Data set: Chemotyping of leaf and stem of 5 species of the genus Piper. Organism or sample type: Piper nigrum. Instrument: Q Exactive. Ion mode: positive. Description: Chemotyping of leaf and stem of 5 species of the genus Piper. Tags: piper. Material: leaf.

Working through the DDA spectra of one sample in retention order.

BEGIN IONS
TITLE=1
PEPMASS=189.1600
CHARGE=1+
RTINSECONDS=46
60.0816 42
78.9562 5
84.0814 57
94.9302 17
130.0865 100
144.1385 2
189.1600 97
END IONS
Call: Composition C9H21N2O2+; not identified further. Class: Carboxylic acids and derivatives.
Annotated peaks: 60.0816 = C3H10N+; 84.0814 = C5H10N+; 130.0865 = C6H12NO2+ (C3H9N lost); 189.1600 = C9H21N2O2+ (precursor)

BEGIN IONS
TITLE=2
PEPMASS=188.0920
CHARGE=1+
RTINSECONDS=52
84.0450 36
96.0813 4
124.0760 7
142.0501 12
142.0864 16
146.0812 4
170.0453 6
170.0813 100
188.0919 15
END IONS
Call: Composition C8H14NO4+; not identified further. Class: Carboxylic acids and derivatives.
Annotated peaks: 84.0450 = C4H6NO+; 124.0760 = C7H10NO+ (CH2O2 + H2O lost); 142.0501 = C6H8NO3+ (C2H6O lost); 142.0864 = C7H12NO2+ (CH2O2 lost); 146.0812 = C6H12NO3+ (C2H2O lost); 170.0813 = C8H12NO3+ (H2O lost); 188.0919 = C8H14NO4+ (precursor)

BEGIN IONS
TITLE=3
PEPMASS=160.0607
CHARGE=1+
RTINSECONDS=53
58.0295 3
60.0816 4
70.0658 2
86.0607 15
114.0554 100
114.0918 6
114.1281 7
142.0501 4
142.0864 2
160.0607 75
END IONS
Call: Composition C6H10NO4+; not identified further.
Annotated peaks: 86.0607 = C4H8NO+ (C2H2O3 lost); 114.0554 = C5H8NO2+ (CH2O2 lost); 142.0501 = C6H8NO3+ (H2O lost); 160.0607 = C6H10NO4+ (precursor)

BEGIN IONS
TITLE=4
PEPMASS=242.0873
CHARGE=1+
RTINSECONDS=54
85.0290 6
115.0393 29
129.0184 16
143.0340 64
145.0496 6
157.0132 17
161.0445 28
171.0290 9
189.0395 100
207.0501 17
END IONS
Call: Ion C7H16NO8+, likely [M+NH4]+ of C7H12O8; structure open.
Possible structures for C7H12O8 [M+NH4]+ (probability): 2,3,5-trihydroxy-4-methoxyhexanedioic acid, COC(C(O)C(=O)O)C(O)C(O)C(=O)O 7%; 3,4,5,6-tetrahydroxy-4-methoxyoxane-2-carboxylic acid, COC1(O)C(O)C(O)OC(C(=O)O)C1O 4%; 3,4,5,6-tetrahydroxy-3-methoxyoxane-2-carboxylic acid, COC1(O)C(C(=O)O)OC(O)C(O)C1O 4%; 2,3,4-trihydroxy-5-methoxyhexanedioic acid, COC(C(=O)O)C(O)C(O)C(O)C(=O)O (in silico) 3%; something else 82%
Annotated peaks: 85.0290 = C4H5O2+; 115.0393 = C5H7O3+; 129.0184 = C5H5O4+; 143.0340 = C6H7O4+ (CH9NO4 lost); 145.0496 = C6H9O4+ (CH7NO4 lost); 157.0132 = C6H5O5+ (CH11NO3 lost); 161.0445 = C6H9O5+ (CH7NO3 lost); 171.0290 = C7H7O5+ (H9NO3 lost); 189.0395 = C7H9O6+ (2 H2O + NH3 lost); 207.0501 = C7H11O7+ (H2O + NH3 lost)

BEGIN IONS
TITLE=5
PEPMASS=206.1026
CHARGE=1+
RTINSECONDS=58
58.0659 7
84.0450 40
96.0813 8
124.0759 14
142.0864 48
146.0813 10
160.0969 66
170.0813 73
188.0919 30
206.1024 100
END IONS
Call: Ion C8H16NO5+, likely [M+H]+ of C8H15NO5; structure open. Class: Carboxylic acids and derivatives.
Annotated peaks: 58.0659 = C3H8N+; 84.0450 = C4H6NO+; 96.0813 = C6H10N+; 124.0759 = C7H10NO+ (CH6O4 lost); 142.0864 = C7H12NO2+ (CH2O2 + H2O lost); 146.0813 = C6H12NO3+ (C2H4O2 lost); 160.0969 = C7H14NO3+ (CH2O2 lost); 170.0813 = C8H12NO3+ (2 H2O lost); 188.0919 = C8H14NO4+ (H2O lost); 206.1024 = C8H16NO5+ (precursor)

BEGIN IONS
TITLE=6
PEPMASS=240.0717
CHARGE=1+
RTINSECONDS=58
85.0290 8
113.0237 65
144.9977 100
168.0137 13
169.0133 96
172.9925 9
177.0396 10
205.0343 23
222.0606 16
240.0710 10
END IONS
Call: Ion C7H14NO8+, likely [M+NH4]+ of C7H10O8; structure open.
Annotated peaks: 85.0290 = C4H5O2+; 113.0237 = C5H5O3+; 144.9977 = CH5O8+ (C6H9N lost); 168.0137 = C3H6NO7+ (C4H8O lost); 169.0133 = C7H5O5+ (H9NO3 lost); 177.0396 = C6H9O6+ (CH5NO2 lost); 205.0343 = C7H9O7+ (H2O + NH3 lost); 222.0606 = C7H12NO7+ (H2O lost); 240.0710 = C7H14NO8+ (precursor)

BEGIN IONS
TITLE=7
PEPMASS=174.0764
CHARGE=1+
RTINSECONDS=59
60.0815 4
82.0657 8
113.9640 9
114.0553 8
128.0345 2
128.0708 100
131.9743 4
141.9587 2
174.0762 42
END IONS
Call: Ion C7H12NO4+, likely [M+H]+ of C7H11NO4; structure open. Class: Carboxylic acids and derivatives.
Annotated peaks: 60.0815 = C3H10N+; 82.0657 = C5H8N+ (C2H4O4 lost); 114.0553 = C5H8NO2+ (C2H4O2 lost); 128.0708 = C6H10NO2+ (CH2O2 lost); 174.0762 = C7H12NO4+ (precursor)

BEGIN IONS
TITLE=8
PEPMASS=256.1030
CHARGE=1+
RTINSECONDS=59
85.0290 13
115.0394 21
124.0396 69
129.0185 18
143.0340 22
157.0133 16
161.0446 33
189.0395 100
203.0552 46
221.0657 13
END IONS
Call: Composition C8H18NO8+; not identified further.
Annotated peaks: 85.0290 = C4H5O2+; 115.0394 = C5H7O3+; 129.0185 = C5H5O4+; 143.0340 = C6H7O4+; 157.0133 = C6H5O5+ (C2H13NO3 lost); 161.0446 = C6H9O5+ (C2H9NO3 lost); 189.0395 = C7H9O6+ (CH9NO2 lost); 203.0552 = C8H11O6+ (2 H2O + NH3 lost); 221.0657 = C8H13O7+ (H2O + NH3 lost)

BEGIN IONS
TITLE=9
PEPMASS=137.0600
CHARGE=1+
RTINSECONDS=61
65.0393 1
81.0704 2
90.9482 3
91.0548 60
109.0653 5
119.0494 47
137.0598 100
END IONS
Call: Composition C8H9O2+; not identified further. Possibly formed in the source.
Annotated peaks: 91.0548 = C7H7+ (CH2O2 lost); 109.0653 = C7H9O+ (CO lost); 119.0494 = C8H7O+ (H2O lost); 137.0598 = C8H9O2+ (precursor)

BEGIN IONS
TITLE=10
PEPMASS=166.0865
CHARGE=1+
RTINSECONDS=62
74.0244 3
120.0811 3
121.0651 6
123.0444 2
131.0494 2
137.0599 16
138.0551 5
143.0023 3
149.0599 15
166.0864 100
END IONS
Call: Composition C9H12NO2+; not identified further.
Annotated peaks: 74.0244 = C2H4NO2+ (C7H8 lost); 120.0811 = C8H10N+ (CH2O2 lost); 121.0651 = C8H9O+ (CH3NO lost); 123.0444 = C7H7O2+ (C2H5N lost); 131.0494 = C9H7O+ (H2O + NH3 lost); 137.0599 = C8H9O2+ (CH3N lost); 138.0551 = C7H8NO2+ (C2H4 lost); 149.0599 = C9H9O2+ (NH3 lost); 166.0864 = C9H12NO2+ (precursor)

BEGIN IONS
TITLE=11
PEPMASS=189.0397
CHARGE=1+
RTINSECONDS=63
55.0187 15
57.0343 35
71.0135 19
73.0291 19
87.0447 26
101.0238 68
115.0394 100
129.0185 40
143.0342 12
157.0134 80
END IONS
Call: Composition C7H9O6+; not identified further.
Annotated peaks: 55.0187 = C3H3O+; 57.0343 = C3H5O+; 71.0135 = C3H3O2+; 73.0291 = C3H5O2+; 87.0447 = C4H7O2+; 101.0238 = C4H5O3+ (C3H4O3 lost); 115.0394 = C5H7O3+ (C2H2O3 lost); 129.0185 = C5H5O4+ (C2H4O2 lost); 143.0342 = C6H7O4+ (CH2O2 lost); 157.0134 = C6H5O5+ (CH4O lost)

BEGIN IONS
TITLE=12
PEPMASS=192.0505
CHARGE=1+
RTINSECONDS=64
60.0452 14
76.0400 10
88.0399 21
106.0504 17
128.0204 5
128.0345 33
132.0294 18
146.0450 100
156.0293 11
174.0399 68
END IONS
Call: Ion C6H10NO6+, likely [M+H]+ of C6H9NO6; structure open. Class: Carboxylic acids and derivatives.
Possible structures for C6H9NO6 [M+H]+ (probability): 2-amino-3-(2-carboxyacetyl)oxypropanoic acid, NC(COC(=O)CC(=O)O)C(=O)O 23%; O=C(O)CC(=O)NC(CO)C(=O)O (in silico) 9%; something else 68%
Annotated peaks: 60.0452 = C2H6NO+; 76.0400 = C2H6NO2+; 88.0399 = C3H6NO2+; 106.0504 = C3H8NO3+ (C3H2O3 lost); 128.0345 = C5H6NO3+ (CH2O2 + H2O lost); 132.0294 = C4H6NO4+ (C2H4O2 lost); 146.0450 = C5H8NO4+ (CH2O2 lost); 156.0293 = C6H6NO4+ (2 H2O lost); 174.0399 = C6H8NO5+ (H2O lost)

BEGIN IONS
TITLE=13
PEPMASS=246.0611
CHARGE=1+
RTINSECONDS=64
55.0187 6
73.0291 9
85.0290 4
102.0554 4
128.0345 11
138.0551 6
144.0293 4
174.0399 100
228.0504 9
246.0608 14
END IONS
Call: Composition C9H12NO7+; not identified further.
Annotated peaks: 55.0187 = C3H3O+; 73.0291 = C3H5O2+; 85.0290 = C4H5O2+; 128.0345 = C5H6NO3+; 138.0551 = C7H8NO2+; 174.0399 = C6H8NO5+ (C3H4O2 lost); 228.0504 = C9H10NO6+ (H2O lost); 246.0608 = C9H12NO7+ (precursor)

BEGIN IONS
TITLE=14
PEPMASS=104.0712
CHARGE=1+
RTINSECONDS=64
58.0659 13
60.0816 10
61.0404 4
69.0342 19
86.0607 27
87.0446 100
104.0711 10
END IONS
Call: Neutral formula C4H9NO2 ([M+H]+); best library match gamma-Aminobutyric acid, SMILES NCCCC(=O)O. Could also be 3-aminoisobutanoic acid (CC(CN)C(=O)O). Class: Organic acids and derivatives > Carboxylic acids and derivatives.
Annotated peaks: 60.0816 = C3H10N+ (CO2 lost); 69.0342 = C4H5O+ (H2O + NH3 lost); 86.0607 = C4H8NO+ (H2O lost); 87.0446 = C4H7O2+ (NH3 lost); 104.0711 = C4H10NO2+ (precursor)

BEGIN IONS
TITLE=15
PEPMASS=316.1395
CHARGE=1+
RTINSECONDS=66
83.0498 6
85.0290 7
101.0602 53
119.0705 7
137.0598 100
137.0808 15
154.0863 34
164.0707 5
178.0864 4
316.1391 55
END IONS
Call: Composition C14H22NO7+; not identified further.
Annotated peaks: 83.0498 = C5H7O+; 85.0290 = C4H5O2+; 101.0602 = C5H9O2+; 119.0705 = C5H11O3+; 137.0598 = C8H9O2+; 137.0808 = C5H13O4+; 154.0863 = C8H12NO2+; 164.0707 = C9H10NO2+; 178.0864 = C10H12NO2+; 316.1391 = C14H22NO7+ (precursor)

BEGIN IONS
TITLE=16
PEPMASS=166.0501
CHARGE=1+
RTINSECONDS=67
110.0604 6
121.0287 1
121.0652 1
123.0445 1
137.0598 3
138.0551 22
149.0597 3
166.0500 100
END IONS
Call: Composition C8H8NO3+; not identified further.
Annotated peaks: 110.0604 = C6H8NO+ (C2O2 lost); 138.0551 = C7H8NO2+ (CO lost); 166.0500 = C8H8NO3+ (precursor)

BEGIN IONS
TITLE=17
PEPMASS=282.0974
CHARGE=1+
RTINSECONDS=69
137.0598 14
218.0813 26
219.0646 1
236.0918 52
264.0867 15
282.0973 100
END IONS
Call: Ion C13H16NO6+, likely [M+H]+ of C13H15NO6; structure open.
Possible structures for C13H15NO6 [M+H]+ (probability): O=C(O)CCC(=NCCc1ccc(O)c(O)c1)C(=O)O (in silico) 9%; O=C(O)C(Cc1ccc(O)c(O)c1)N1CC(O)CC1=O 8%; O=C(CCC(=O)C(=O)O)NCCc1ccc(O)c(O)c1 (in silico) 4%; C=CC1=C(C=CO)C(=O)N(C(CCC(=O)O)C(=O)O)C1 3%; something else 76%
Annotated peaks: 137.0598 = C8H9O2+; 218.0813 = C12H12NO3+ (CH2O2 + H2O lost); 236.0918 = C12H14NO4+ (CH2O2 lost); 264.0867 = C13H14NO5+ (H2O lost); 282.0973 = C13H16NO6+ (precursor)

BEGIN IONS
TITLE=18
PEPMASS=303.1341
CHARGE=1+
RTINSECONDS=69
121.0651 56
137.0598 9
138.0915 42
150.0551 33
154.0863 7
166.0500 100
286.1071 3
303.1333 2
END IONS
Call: Ion C16H19N2O4+, likely [M+H]+ of C16H18N2O4; structure open.
Annotated peaks: 121.0651 = C8H9O+; 137.0598 = C8H9O2+; 138.0915 = C8H12NO+; 150.0551 = C8H8NO2+; 154.0863 = C8H12NO2+; 166.0500 = C8H8NO3+; 303.1333 = C16H19N2O4+ (precursor)

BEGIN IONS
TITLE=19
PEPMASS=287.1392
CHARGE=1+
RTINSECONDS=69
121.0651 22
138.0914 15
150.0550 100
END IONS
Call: Ion C16H19N2O3+, likely [M+H]+ of C16H18N2O3; structure open.
Annotated peaks: 121.0651 = C8H9O+; 138.0914 = C8H12NO+; 150.0550 = C8H8NO2+

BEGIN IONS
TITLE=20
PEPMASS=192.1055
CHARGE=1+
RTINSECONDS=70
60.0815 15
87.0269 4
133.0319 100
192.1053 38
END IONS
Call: Composition C8H18NO2S+; not identified further.
Possible structures for C8H18NO2S [M]+ (probability): [(1S)-1-carboxy-3-methylsulfanylpropyl]-trimethylazanium, CSCCC(C(=O)O)[N+](C)(C)C 48%; something else 52%
Annotated peaks: 60.0815 = C3H10N+; 133.0319 = C5H9O2S+ (C3H9N lost); 192.1053 = C8H18NO2S+ (precursor)

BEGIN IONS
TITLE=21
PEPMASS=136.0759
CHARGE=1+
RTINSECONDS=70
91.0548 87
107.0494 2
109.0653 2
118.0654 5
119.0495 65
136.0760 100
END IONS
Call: Composition C8H10NO+; not identified further. Possibly formed in the source.
Annotated peaks: 91.0548 = C7H7+ (CH3NO lost); 118.0654 = C8H8N+ (H2O lost); 119.0495 = C8H7O+ (NH3 lost); 136.0760 = C8H10NO+ (precursor)

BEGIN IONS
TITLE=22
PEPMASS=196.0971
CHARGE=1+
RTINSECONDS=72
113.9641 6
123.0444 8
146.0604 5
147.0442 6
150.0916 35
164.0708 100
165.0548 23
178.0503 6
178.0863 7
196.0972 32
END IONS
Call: Ion C10H14NO3+, likely [M+H]+ of C10H13NO3; structure open.
Annotated peaks: 123.0444 = C7H7O2+ (C3H7NO lost); 146.0604 = C9H8NO+ (CH6O2 lost); 147.0442 = C9H7O2+ (CH7NO lost); 150.0916 = C9H12NO+ (CH2O2 lost); 164.0708 = C9H10NO2+ (CH4O lost); 165.0548 = C9H9O3+ (CH5N lost); 178.0863 = C10H12NO2+ (H2O lost); 196.0972 = C10H14NO3+ (precursor)

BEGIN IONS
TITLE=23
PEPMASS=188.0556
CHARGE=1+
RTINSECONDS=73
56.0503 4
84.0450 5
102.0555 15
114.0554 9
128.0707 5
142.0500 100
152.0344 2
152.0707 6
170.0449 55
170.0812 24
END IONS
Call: Composition C7H10NO5+; not identified further. Class: Carboxylic acids and derivatives.
Possible structures for C7H9NO5 [M+H]+ (probability): Macpca, O=C(O)CC(=O)NC1(C(=O)O)CC1 25%; something else 75%
Annotated peaks: 56.0503 = C3H6N+; 84.0450 = C4H6NO+; 102.0555 = C4H8NO2+ (C3H2O3 lost); 114.0554 = C5H8NO2+ (C2H2O3 lost); 142.0500 = C6H8NO3+ (CH2O2 lost); 170.0449 = C7H8NO4+ (H2O lost)

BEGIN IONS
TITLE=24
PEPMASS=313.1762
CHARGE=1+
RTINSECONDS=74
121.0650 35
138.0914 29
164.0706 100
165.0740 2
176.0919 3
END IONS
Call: Ion C15H25N2O5+, likely [M+H]+ of C15H24N2O5; structure open.
Annotated peaks: 121.0650 = C8H9O+; 138.0914 = C8H12NO+; 164.0706 = C9H10NO2+

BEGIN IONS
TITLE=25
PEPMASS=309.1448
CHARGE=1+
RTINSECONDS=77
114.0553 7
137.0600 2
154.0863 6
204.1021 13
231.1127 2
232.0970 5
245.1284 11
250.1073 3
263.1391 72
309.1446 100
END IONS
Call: Ion C15H21N2O5+, likely [M+H]+ of C15H20N2O5; structure open.
Annotated peaks: 114.0553 = C5H8NO2+; 154.0863 = C8H12NO2+; 204.1021 = C12H14NO2+; 232.0970 = C13H14NO3+ (C2H7NO2 lost); 245.1284 = C14H17N2O2+ (CH2O2 + H2O lost); 250.1073 = C13H16NO4+ (C2H5NO lost); 263.1391 = C14H19N2O3+ (CH2O2 lost); 309.1446 = C15H21N2O5+ (precursor)

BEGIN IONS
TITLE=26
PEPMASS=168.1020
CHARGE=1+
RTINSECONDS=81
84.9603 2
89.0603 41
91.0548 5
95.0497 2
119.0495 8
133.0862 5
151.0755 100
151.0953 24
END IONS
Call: Composition C9H14NO2+; not identified further.
Annotated peaks: 91.0548 = C7H7+ (C2H7NO2 lost); 119.0495 = C8H7O+ (CH7NO lost); 151.0755 = C9H11O2+ (NH3 lost)

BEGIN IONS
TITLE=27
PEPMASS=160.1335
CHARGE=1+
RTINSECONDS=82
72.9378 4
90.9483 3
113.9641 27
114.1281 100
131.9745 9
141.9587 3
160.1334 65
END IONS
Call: Composition C8H18NO2+; not identified further. Class: Carboxylic acids and derivatives.
Annotated peaks: 114.1281 = C7H16N+ (CH2O2 lost); 160.1334 = C8H18NO2+ (precursor)

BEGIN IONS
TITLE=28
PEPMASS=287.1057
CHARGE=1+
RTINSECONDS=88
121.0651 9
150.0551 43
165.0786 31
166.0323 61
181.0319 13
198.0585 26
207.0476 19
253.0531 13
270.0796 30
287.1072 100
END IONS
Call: Ion C12H19N2O4S+, likely [M+H]+ of C12H18N2O4S; structure open. Class: Carboxylic acids and derivatives.
Annotated peaks: 121.0651 = C8H9O+; 150.0551 = C8H8NO2+; 165.0786 = C9H11NO2+•; 166.0323 = C8H8NOS+; 181.0319 = C9H9O2S+; 198.0585 = C9H12NO2S+ (C3H7NO2 lost); 207.0476 = C11H11O2S+ (CH8N2O2 lost); 270.0796 = C12H16NO4S+ (NH3 lost); 287.1072 = C12H19N2O4S+ (precursor)

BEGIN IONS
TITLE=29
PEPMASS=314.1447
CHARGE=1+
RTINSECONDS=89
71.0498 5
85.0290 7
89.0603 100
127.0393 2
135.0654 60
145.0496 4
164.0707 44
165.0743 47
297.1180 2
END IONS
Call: Composition C11H24NO9+; not identified further.
Annotated peaks: 71.0498 = C4H7O+; 85.0290 = C4H5O2+; 89.0603 = C4H9O2+; 135.0654 = C5H11O4+; 164.0707 = C9H10NO2+

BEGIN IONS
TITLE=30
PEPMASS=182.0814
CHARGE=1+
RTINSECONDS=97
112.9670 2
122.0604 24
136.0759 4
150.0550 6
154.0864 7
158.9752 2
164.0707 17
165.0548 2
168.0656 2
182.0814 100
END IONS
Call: Ion C9H12NO3+, likely [M+H]+ of C9H11NO3; structure open.
Annotated peaks: 122.0604 = C7H8NO+ (C2H4O2 lost); 136.0759 = C8H10NO+ (CH2O2 lost); 150.0550 = C8H8NO2+ (CH4O lost); 154.0864 = C8H12NO2+ (CO lost); 164.0707 = C9H10NO2+ (H2O lost); 165.0548 = C9H9O3+ (NH3 lost); 168.0656 = C8H10NO3+ (CH2 lost); 182.0814 = C9H12NO3+ (precursor)

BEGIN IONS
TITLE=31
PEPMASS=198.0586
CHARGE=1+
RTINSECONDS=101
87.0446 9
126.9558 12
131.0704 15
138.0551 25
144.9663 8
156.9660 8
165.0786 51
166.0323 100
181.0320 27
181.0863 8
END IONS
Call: Ion C9H12NO2S+, likely [M+H]+ of C9H11NO2S; structure open.
Annotated peaks: 87.0446 = C4H7O2+; 138.0551 = C7H8NO2+ (C2H4S lost); 165.0786 = C9H11NO2+•; 166.0323 = C8H8NOS+ (CH4O lost); 181.0320 = C9H9O2S+ (NH3 lost)

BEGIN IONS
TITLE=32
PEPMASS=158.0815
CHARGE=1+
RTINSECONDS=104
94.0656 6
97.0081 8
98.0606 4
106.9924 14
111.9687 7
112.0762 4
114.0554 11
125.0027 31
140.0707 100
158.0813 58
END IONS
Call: Composition C7H12NO3+; not identified further.
Possible structures for C7H11NO3 [M+H]+ (probability): 3-(5-oxopyrrolidin-2-yl)propanoic acid, O=C(O)CCC1CCC(=O)N1 28%; 2-methyl-6-oxopiperidine-3-carboxylic acid, CC1NC(=O)CCC1C(=O)O 4%; something else 68%
Annotated peaks: 94.0656 = C6H8N+ (CH2O2 + H2O lost); 114.0554 = C5H8NO2+ (C2H4O lost); 140.0707 = C7H10NO2+ (H2O lost); 158.0813 = C7H12NO3+ (precursor)

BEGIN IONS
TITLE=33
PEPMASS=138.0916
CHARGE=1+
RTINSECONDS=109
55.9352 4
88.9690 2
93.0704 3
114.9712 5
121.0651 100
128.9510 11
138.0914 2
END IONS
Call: Composition C8H12NO+; not identified further. Class: Benzene and substituted derivatives.
Annotated peaks: 121.0651 = C8H9O+ (NH3 lost); 138.0914 = C8H12NO+ (precursor)

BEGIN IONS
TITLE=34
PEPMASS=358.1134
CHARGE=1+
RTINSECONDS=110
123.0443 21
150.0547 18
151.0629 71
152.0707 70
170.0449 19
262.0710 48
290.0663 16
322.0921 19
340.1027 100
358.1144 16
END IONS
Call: Ion C15H20NO9+, likely [M+H]+ of C15H19NO9; structure open.
Annotated peaks: 123.0443 = C7H7O2+; 150.0547 = C8H8NO2+; 151.0629 = C8H9NO2+•; 152.0707 = C8H10NO2+; 170.0449 = C7H8NO4+; 262.0710 = C13H12NO5+ (C2H8O4 lost); 290.0663 = C14H12NO6+ (CH8O3 lost); 322.0921 = C15H16NO7+ (2 H2O lost); 340.1027 = C15H18NO8+ (H2O lost); 358.1144 = C15H20NO9+ (precursor)

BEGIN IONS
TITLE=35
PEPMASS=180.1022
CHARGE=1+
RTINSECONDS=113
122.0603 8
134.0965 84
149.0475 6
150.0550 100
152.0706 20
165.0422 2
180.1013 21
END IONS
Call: Ion C10H14NO2+, likely [M+H]+ of C10H13NO2; structure open.
Annotated peaks: 122.0603 = C7H8NO+ (C3H6O lost); 134.0965 = C9H12N+ (CH2O2 lost); 150.0550 = C8H8NO2+ (C2H6 lost); 152.0706 = C8H10NO2+ (C2H4 lost); 180.1013 = C10H14NO2+ (precursor)

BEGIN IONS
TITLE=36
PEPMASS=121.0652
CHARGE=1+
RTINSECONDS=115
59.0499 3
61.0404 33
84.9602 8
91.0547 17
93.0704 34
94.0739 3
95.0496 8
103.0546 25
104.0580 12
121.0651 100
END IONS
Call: Composition C8H9O+; not identified further.
Annotated peaks: 91.0547 = C7H7+ (CH2O lost); 93.0704 = C7H9+ (CO lost); 95.0496 = C6H7O+ (C2H2 lost); 103.0546 = C8H7+ (H2O lost); 121.0651 = C8H9O+ (precursor)

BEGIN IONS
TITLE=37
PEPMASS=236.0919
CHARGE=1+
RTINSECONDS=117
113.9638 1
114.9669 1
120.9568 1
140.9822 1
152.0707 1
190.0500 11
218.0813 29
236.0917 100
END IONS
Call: Ion C12H14NO4+, likely [M+H]+ of C12H13NO4; structure open.
Annotated peaks: 190.0500 = C10H8NO3+ (C2H6O lost); 218.0813 = C12H12NO3+ (H2O lost); 236.0917 = C12H14NO4+ (precursor)

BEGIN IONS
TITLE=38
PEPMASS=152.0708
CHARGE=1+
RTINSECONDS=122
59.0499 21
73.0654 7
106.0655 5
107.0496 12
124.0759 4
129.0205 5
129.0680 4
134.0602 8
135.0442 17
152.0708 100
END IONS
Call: Composition C8H10NO2+; not identified further.
Possible structures (probability): Norepinephrine, NCC(O)c1ccc(O)c(O)c1 as [M+H-H2O]+ 30%; Indoline-5,6-diol, Oc1cc2c(cc1O)NCC2 as [M+H]+ 7%; something else 63%
Annotated peaks: 59.0499 = C3H7O+ (C5H3NO lost); 106.0655 = C7H8N+ (CH2O2 lost); 107.0496 = C7H7O+ (CH3NO lost); 124.0759 = C7H10NO+ (CO lost); 134.0602 = C8H8NO+ (H2O lost); 135.0442 = C8H7O2+ (NH3 lost); 152.0708 = C8H10NO2+ (precursor)
